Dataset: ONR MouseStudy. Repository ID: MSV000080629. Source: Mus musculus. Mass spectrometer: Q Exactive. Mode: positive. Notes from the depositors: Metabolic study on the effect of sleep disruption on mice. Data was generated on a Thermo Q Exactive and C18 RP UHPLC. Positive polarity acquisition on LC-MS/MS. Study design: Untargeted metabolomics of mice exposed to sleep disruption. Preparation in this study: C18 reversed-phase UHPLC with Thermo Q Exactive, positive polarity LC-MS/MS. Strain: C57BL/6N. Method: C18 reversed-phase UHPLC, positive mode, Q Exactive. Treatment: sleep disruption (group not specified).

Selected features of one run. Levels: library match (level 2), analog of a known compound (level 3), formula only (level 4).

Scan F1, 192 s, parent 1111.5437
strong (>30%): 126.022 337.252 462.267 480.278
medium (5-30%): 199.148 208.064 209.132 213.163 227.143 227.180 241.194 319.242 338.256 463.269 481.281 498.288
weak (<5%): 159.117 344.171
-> Unassigned.

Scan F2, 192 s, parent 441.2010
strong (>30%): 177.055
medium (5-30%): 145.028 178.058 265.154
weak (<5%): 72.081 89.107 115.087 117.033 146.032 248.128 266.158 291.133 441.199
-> Putatively Diferuloyl putrescine (C24H28N2O6, [M+H]+): COc1cc(C=CC(=O)NCCCCNC(=O)C=Cc2ccc(O)c(OC)c2)ccc1O.
Fragment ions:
- 115.087 C5H11N2O+
- 117.033 C8H5O+
- 145.028 C9H5O2+
- 177.055 C10H9O3+ feruloyl acylium
- 248.128 C14H18NO3+ (piece *CCCCNC(=O)C=Cc1ccc(O)c(OC)c1)
- 265.154 C14H21N2O3+ (piece *NCCCCNC(=O)C=Cc1ccc(O)c(OC)c1)
- 441.199 C24H29N2O6+ (precursor)

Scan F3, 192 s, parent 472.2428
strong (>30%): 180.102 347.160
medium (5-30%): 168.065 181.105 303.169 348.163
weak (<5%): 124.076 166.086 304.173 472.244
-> Not annotated.

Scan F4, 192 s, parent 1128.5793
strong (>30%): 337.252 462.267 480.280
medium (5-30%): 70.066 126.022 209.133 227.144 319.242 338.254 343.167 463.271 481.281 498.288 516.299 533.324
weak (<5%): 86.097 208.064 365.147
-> No annotation.

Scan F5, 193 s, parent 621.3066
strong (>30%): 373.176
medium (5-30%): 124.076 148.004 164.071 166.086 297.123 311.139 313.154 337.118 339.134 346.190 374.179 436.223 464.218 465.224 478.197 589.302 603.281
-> Unknown.

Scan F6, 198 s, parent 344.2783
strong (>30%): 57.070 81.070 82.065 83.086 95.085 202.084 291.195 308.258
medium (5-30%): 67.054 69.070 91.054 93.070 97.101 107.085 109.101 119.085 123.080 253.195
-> The ion is C19H38NO4+.
Fragment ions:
- 57.070 C4H9+
- 67.054 C5H7+
- 69.070 C5H9+
- 81.070 C6H9+
- 82.065 C5H8N+
- 83.086 C6H11+
- 91.054 C7H7+
- 93.070 C7H9+
- 95.085 C7H11+
- 97.101 C7H13+
- 107.085 C8H11+
- 109.101 C8H13+
- 119.085 C9H11+
- 123.080 C8H11O+
- 308.258 C19H34NO2+

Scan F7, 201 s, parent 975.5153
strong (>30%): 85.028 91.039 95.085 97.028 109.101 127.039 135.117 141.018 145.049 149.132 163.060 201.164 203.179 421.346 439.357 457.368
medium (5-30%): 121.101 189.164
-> The ion is C48H79O20+.
Fragment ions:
- 85.028 C4H5O2+
- 91.039 C3H7O3+
- 95.085 C7H11+
- 97.028 C5H5O2+
- 109.101 C8H13+
- 127.039 C6H7O3+
- 135.117 C10H15+
- 141.018 C6H5O4+
- 145.049 C6H9O4+
- 149.132 C11H17+
- 163.060 C6H11O5+
- 189.164 C14H21+
- 201.164 C15H21+
- 203.179 C15H23+
- 421.346 C30H45O+
- 439.357 C30H47O2+
- 457.368 C30H49O3+

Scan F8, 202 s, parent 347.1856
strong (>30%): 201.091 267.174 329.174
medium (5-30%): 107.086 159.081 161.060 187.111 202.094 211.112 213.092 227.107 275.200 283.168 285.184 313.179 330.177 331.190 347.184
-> The ion is C20H27O5+.
Fragment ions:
- 107.086 C8H11+
- 159.081 C11H11O+
- 161.060 C10H9O2+
- 187.111 C13H15O+
- 201.091 C13H13O2+
- 211.112 C15H15O+
- 213.092 C14H13O2+
- 227.107 C15H15O2+
- 267.174 C19H23O+
- 275.200 C18H27O2+
- 283.168 C19H23O2+
- 285.184 C19H25O2+
- 329.174 C20H25O4+
- 347.184 C20H27O5+ (precursor)

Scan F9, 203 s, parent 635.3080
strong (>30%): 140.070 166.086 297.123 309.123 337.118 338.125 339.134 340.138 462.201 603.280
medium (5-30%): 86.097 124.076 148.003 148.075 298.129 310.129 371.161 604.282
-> C34H43N4O8+; most likely C34H42N4O8 as [M+H]+. No structure assigned.
Fragment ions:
- 86.097 C5H12N+
- 124.076 C7H10NO+
- 140.070 C7H10NO2+
- 148.075 C9H10NO+
- 166.086 C9H12NO2+
- 297.123 C17H17N2O3+
- 309.123 C18H17N2O3+
- 337.118 C19H17N2O4+
- 338.125 C16H20NO7+
- 339.134 C19H19N2O4+
- 462.201 C26H28N3O5+
- 603.280 C33H39N4O7+
Ranked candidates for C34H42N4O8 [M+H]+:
- CCC1=C(C)C(Cc2[nH]c(C3c4[nH]c(CC5NC(=O)C(C)=C5CCO)c(C)c4C(=O)C3C(=O)OC)c(CCC(=O)O)c2C)NC1=O (in silico) 0.12
- something else 0.88

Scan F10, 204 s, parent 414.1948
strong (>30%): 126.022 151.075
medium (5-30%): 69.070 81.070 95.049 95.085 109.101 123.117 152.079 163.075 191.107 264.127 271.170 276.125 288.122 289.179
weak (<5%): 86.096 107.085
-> C20H32NO6S+; most likely C20H31NO6S as [M+H]+. No structure assigned.
Fragment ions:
- 69.070 C5H9+
- 81.070 C6H9+
- 86.096 C5H12N+
- 95.049 C6H7O+
- 95.085 C7H11+
- 107.085 C8H11+
- 109.101 C8H13+
- 123.117 C9H15+
- 126.022 C2H8NO3S+
- 151.075 C9H11O2+
- 163.075 C10H11O2+
- 191.107 C12H15O2+
- 264.127 C11H22NO4S+
- 271.170 C18H23O2+
- 276.125 C12H22NO4S+
- 289.179 C18H25O3+
Ranked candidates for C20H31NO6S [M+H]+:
- Cc1c(O)cc2c(c1C)OC(C)(CCCC(C)C(=O)NCCS(=O)(=O)O)CC2 (in silico) 0.23
- something else 0.77

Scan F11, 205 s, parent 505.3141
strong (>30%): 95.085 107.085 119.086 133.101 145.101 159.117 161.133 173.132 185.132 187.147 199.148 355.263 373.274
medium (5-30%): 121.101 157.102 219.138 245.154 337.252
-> The ion is C29H45O7+.
Fragment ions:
- 95.085 C7H11+
- 107.085 C8H11+
- 119.086 C9H11+
- 133.101 C10H13+
- 145.101 C11H13+
- 157.102 C12H13+
- 159.117 C12H15+
- 161.133 C12H17+
- 173.132 C13H17+
- 185.132 C14H17+
- 187.147 C14H19+
- 199.148 C15H19+
- 219.138 C14H19O2+
- 245.154 C16H21O2+
- 337.252 C24H33O+
- 355.263 C24H35O2+
- 373.274 C24H37O3+

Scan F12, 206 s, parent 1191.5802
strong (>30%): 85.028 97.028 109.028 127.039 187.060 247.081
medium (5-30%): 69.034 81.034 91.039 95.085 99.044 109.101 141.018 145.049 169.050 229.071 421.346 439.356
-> The ion is C57H91O26+.
Fragment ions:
- 69.034 C4H5O+
- 81.034 C5H5O+
- 85.028 C4H5O2+
- 91.039 C3H7O3+
- 95.085 C7H11+
- 97.028 C5H5O2+
- 99.044 C5H7O2+
- 109.028 C6H5O2+
- 109.101 C8H13+
- 127.039 C6H7O3+
- 141.018 C6H5O4+
- 145.049 C6H9O4+
- 169.050 C8H9O4+
- 187.060 C8H11O5+
- 229.071 C10H13O6+
- 247.081 C10H15O7+
- 421.346 C30H45O+
- 439.356 C30H47O2+

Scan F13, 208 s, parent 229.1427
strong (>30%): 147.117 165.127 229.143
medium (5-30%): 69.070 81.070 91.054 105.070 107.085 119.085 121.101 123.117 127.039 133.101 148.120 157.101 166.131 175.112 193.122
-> [M+H]+ of C12H20O4. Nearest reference: FA 12:2;O2; the fit is partial. The places of the oxygens and of any double bond are not determined.
Fragment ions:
- 69.070 C5H9+
- 81.070 C6H9+
- 91.054 C7H7+
- 105.070 C8H9+
- 107.085 C8H11+
- 119.085 C9H11+
- 123.117 C9H15+
- 133.101 C10H13+
- 147.117 C11H15+
- 157.101 C12H13+
- 165.127 C11H17O+
- 175.112 C12H15O+
- 193.122 C12H17O2+
- 229.143 C12H21O4+ (precursor)

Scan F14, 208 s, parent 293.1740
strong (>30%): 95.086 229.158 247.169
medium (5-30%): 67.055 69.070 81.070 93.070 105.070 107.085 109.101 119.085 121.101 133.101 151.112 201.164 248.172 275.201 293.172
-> C17H25O4+; most likely C17H24O4 as [M+H]+. No structure assigned.
Fragment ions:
- 67.055 C5H7+
- 69.070 C5H9+
- 81.070 C6H9+
- 93.070 C7H9+
- 95.086 C7H11+
- 105.070 C8H9+
- 107.085 C8H11+
- 109.101 C8H13+
- 119.085 C9H11+
- 133.101 C10H13+
- 151.112 C10H15O+
- 201.164 C15H21+
- 229.158 C16H21O+
- 247.169 C16H23O2+
- 293.172 C17H25O4+ (precursor)
Ranked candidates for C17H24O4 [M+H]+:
- Aquilarabietic acid K, CC1(C(=O)O)CCCC2(C)C3CCC(=O)CC3C(=O)CC12 0.40
- CC1(C(=O)O)CCCC2(C)C1CCC13OC1C(=O)CCC23 0.06
- CC1(C(=O)O)CCCC2(C)C1CCC1=CC(=O)CCC12O 0.05
- something else 0.49

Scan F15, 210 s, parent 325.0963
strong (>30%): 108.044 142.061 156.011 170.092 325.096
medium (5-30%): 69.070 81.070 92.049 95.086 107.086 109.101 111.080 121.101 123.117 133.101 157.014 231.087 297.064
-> C13H17N4O4S+; most likely C13H16N4O4S as [M+H]+. No structure assigned.
Fragment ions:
- 69.070 C5H9+
- 81.070 C6H9+
- 92.049 C6H6N+
- 95.086 C7H11+
- 107.086 C8H11+
- 108.044 C6H6NO+
- 109.101 C8H13+
- 111.080 C7H11O+
- 123.117 C9H15+
- 133.101 C10H13+
- 142.061 C5H8N3O2+
- 156.011 C6H6NO2S+
- 170.092 C7H12N3O2+
- 231.087 C11H11N4O2+
- 297.064 C11H13N4O4S+
- 325.096 C13H17N4O4S+ (precursor)
Ranked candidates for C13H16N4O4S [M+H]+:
- CCOc1nc(NS(=O)(=O)c2ccc(N)cc2)cc(OC)n1 (in silico) 0.09
- CCOc1cc(NS(=O)(=O)c2ccc(N)cc2)nc(OC)n1 (in silico) 0.05
- CCOc1cc(OC)nc(NS(=O)(=O)c2ccc(N)cc2)n1 (in silico) 0.03
- something else 0.83

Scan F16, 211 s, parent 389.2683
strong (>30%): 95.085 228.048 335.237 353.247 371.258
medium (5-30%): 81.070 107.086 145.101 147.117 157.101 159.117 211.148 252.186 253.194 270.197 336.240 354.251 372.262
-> The ion is C24H37O4+. May be an in-source fragment.
Fragment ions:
- 81.070 C6H9+
- 95.085 C7H11+
- 107.086 C8H11+
- 145.101 C11H13+
- 147.117 C11H15+
- 157.101 C12H13+
- 159.117 C12H15+
- 211.148 C16H19+
- 253.194 C19H25+
- 335.237 C24H31O+
- 353.247 C24H33O2+
- 371.258 C24H35O3+

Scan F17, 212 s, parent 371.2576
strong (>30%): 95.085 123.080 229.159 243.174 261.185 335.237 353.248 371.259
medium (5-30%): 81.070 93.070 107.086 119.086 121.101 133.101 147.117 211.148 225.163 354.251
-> The ion is C24H35O3+. May be an in-source fragment.
Fragment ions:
- 81.070 C6H9+
- 93.070 C7H9+
- 95.085 C7H11+
- 107.086 C8H11+
- 119.086 C9H11+
- 123.080 C8H11O+
- 133.101 C10H13+
- 147.117 C11H15+
- 211.148 C16H19+
- 225.163 C17H21+
- 229.159 C16H21O+
- 243.174 C17H23O+
- 261.185 C17H25O2+
- 335.237 C24H31O+
- 353.248 C24H33O2+
- 371.259 C24H35O3+ (precursor)

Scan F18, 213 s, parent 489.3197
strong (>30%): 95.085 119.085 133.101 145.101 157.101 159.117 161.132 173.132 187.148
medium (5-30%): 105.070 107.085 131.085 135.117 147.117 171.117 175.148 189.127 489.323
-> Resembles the [M+H-H2O]+ spectrum of Arjungenin (CC1(C)CCC2(C(=O)O)CCC3(C)C(=CCC4C5(C)CC(O)C(O)C(C)(CO)C5CCC43C)C2C1O, m/z 487.3418); the precursor differs by +O -CH2. 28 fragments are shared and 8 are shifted. Ion formula C29H45O6+. The link is tentative.
Fragment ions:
- 95.085 C7H11+
- 105.070 C8H9+
- 119.085 C9H11+
- 131.085 C10H11+
- 133.101 C10H13+
- 135.117 C10H15+
- 145.101 C11H13+
- 147.117 C11H15+
- 157.101 C12H13+
- 159.117 C12H15+
- 161.132 C12H17+
- 171.117 C13H15+
- 173.132 C13H17+
- 175.148 C13H19+
- 187.148 C14H19+
- 189.127 C13H17O+
- 489.323 C29H45O6+ (precursor)

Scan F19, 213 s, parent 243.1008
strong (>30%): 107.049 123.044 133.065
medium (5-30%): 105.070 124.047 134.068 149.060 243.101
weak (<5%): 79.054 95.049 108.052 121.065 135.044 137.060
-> Neutral formula C15H14O3 ([M+H]+); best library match Equol, SMILES Oc1ccc(C2COc3cc(O)ccc3C2)cc1.
Fragment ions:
- 79.054 C6H7+
- 95.049 C6H7O+ (piece *c1ccc(O)cc1)
- 105.070 C8H9+
- 107.049 C7H7O+ hydroxybenzyl
- 121.065 C8H9O+
- 123.044 C7H7O2+
- 133.065 C9H9O+
- 135.044 C8H7O2+
- 137.060 C8H9O2+
- 149.060 C9H9O2+ (piece *C1COc2cc(O)ccc2C1)
- 243.101 C15H15O3+ (precursor)

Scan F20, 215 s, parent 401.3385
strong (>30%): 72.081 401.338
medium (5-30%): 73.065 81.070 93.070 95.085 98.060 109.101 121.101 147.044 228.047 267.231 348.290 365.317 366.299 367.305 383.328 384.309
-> C22H45N2O4+; most likely C22H44N2O4 as [M+H]+. No structure assigned.
Fragment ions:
- 72.081 C4H10N+
- 73.065 C4H9O+
- 81.070 C6H9+
- 93.070 C7H9+
- 95.085 C7H11+
- 98.060 C5H8NO+
- 109.101 C8H13+
- 147.044 C9H7O2+
- 267.231 C17H31O2+
- 348.290 C22H38NO2+
- 365.317 C22H41N2O2+
- 366.299 C22H40NO3+
- 383.328 C22H43N2O3+
- 384.309 C22H42NO4+
- 401.338 C22H45N2O4+ (precursor)

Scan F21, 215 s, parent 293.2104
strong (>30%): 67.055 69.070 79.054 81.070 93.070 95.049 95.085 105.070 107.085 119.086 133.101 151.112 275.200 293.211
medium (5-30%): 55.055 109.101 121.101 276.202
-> The ion is C18H29O3+.
Fragment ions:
- 55.055 C4H7+
- 67.055 C5H7+
- 69.070 C5H9+
- 79.054 C6H7+
- 81.070 C6H9+
- 93.070 C7H9+
- 95.049 C6H7O+
- 95.085 C7H11+
- 105.070 C8H9+
- 107.085 C8H11+
- 109.101 C8H13+
- 119.086 C9H11+
- 133.101 C10H13+
- 151.112 C10H15O+
- 275.200 C18H27O2+
- 293.211 C18H29O3+ (precursor)

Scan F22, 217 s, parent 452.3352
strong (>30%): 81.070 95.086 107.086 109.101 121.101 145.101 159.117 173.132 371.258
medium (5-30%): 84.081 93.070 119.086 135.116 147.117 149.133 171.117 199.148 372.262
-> The ion is C26H46NO5+.
Fragment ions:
- 81.070 C6H9+
- 93.070 C7H9+
- 95.086 C7H11+
- 107.086 C8H11+
- 109.101 C8H13+
- 119.086 C9H11+
- 135.116 C10H15+
- 145.101 C11H13+
- 147.117 C11H15+
- 149.133 C11H17+
- 159.117 C12H15+
- 171.117 C13H15+
- 173.132 C13H17+
- 199.148 C15H19+
- 371.258 C24H35O3+

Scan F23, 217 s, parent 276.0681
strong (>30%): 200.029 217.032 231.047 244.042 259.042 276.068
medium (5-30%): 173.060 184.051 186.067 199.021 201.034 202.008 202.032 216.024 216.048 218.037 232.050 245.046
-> The ion is C14H14NO3S+.
Fragment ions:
- 173.060 C11H9O2+
- 199.021 C12H7OS+
- 202.032 C11H8NOS+
- 216.048 C12H10NOS+
- 217.032 C12H9O2S+
- 231.047 C13H11O2S+
- 244.042 C13H10NO2S+
- 259.042 C14H11O3S+
- 276.068 C14H14NO3S+ (precursor)

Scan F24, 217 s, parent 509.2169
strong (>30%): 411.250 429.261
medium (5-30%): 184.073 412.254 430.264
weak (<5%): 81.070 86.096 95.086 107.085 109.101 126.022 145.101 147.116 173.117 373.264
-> C24H38NaO8S+; most likely C24H38O8S as [M+Na]+. No structure assigned.
Fragment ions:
- 411.250 C24H36NaO4+
- 429.261 C24H38NaO5+
Ranked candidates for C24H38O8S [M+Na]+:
- CC(CCC(=O)O)C1CCC2C3C(O)CC4CC(OS(=O)(=O)O)CCC4(C)C3CC(=O)C12C (in silico) 0.13
- CC(CCC(=O)O)C1CCC2C3C(OS(=O)(=O)O)CC4CC(=O)CCC4(C)C3CC(O)C12C 0.13
- CC(CCC(=O)O)C1CCC2C3C(=O)CC4CC(O)CCC4(C)C3CC(OS(=O)(=O)O)C12C (in silico) 0.03
- something else 0.71

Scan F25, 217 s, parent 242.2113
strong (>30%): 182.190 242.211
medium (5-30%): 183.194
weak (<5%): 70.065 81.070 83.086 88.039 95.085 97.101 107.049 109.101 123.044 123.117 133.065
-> C14H28NO2+; most likely C14H27NO2 as [M+H]+. No structure assigned.
Fragment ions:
- 123.117 C9H15+
- 182.190 C12H24N+
- 242.211 C14H28NO2+ (precursor)

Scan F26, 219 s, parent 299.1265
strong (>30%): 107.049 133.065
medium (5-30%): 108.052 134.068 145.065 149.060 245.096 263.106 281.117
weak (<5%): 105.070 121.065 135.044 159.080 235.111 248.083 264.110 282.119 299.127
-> C18H18O4, seen as [M+H]+. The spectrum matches Enterolactone, O=C1OCC(Cc2cccc(O)c2)C1Cc1cccc(O)c1 (MSI level 2).
Fragment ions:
- 105.070 C8H9+
- 107.049 C7H7O+ (piece *Cc1cccc(O)c1)
- 121.065 C8H9O+
- 133.065 C9H9O+
- 135.044 C8H7O2+
- 145.065 C10H9O+
- 149.060 C9H9O2+
- 159.080 C11H11O+
- 235.111 C17H15O+
- 245.096 C18H13O+
- 263.106 C18H15O2+
- 281.117 C18H17O3+
- 299.127 C18H19O4+ (precursor)

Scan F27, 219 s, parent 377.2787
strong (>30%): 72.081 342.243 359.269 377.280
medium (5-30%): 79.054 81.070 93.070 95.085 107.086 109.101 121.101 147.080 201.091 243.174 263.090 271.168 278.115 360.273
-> C22H37N2O3+; most likely C22H36N2O3 as [M+H]+. No structure assigned.
Fragment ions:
- 72.081 C4H10N+
- 79.054 C6H7+
- 81.070 C6H9+
- 93.070 C7H9+
- 95.085 C7H11+
- 107.086 C8H11+
- 109.101 C8H13+
- 147.080 C10H11O+
- 201.091 C13H13O2+
- 243.174 C17H23O+
- 342.243 C22H32NO2+
- 359.269 C22H35N2O2+
- 377.280 C22H37N2O3+ (precursor)

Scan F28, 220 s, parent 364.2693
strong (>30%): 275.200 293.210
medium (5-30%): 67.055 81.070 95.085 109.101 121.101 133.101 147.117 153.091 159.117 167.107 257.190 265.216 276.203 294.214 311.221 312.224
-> C18H38NO6+; most likely C18H34O6 as [M+NH4]+. No structure assigned.
Fragment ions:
- 67.055 C5H7+
- 81.070 C6H9+
- 95.085 C7H11+
- 109.101 C8H13+
- 133.101 C10H13+
- 147.117 C11H15+
- 153.091 C9H13O2+
- 159.117 C12H15+
- 167.107 C10H15O2+
- 265.216 C17H29O2+
- 275.200 C18H27O2+
- 293.210 C18H29O3+
- 311.221 C18H31O4+
Ranked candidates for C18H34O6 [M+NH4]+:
- Phloionic acid, O=C(O)CCCCCCCC(O)C(O)CCCCCCCC(=O)O 0.46
- something else 0.54

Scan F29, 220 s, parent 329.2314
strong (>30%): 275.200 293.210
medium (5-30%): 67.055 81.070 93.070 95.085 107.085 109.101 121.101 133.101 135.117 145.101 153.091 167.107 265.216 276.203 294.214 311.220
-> The ion is C18H33O5+.
Fragment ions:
- 67.055 C5H7+
- 81.070 C6H9+
- 93.070 C7H9+
- 95.085 C7H11+
- 107.085 C8H11+
- 109.101 C8H13+
- 133.101 C10H13+
- 135.117 C10H15+
- 145.101 C11H13+
- 153.091 C9H13O2+
- 167.107 C10H15O2+
- 265.216 C17H29O2+
- 275.200 C18H27O2+
- 293.210 C18H29O3+
- 311.220 C18H31O4+
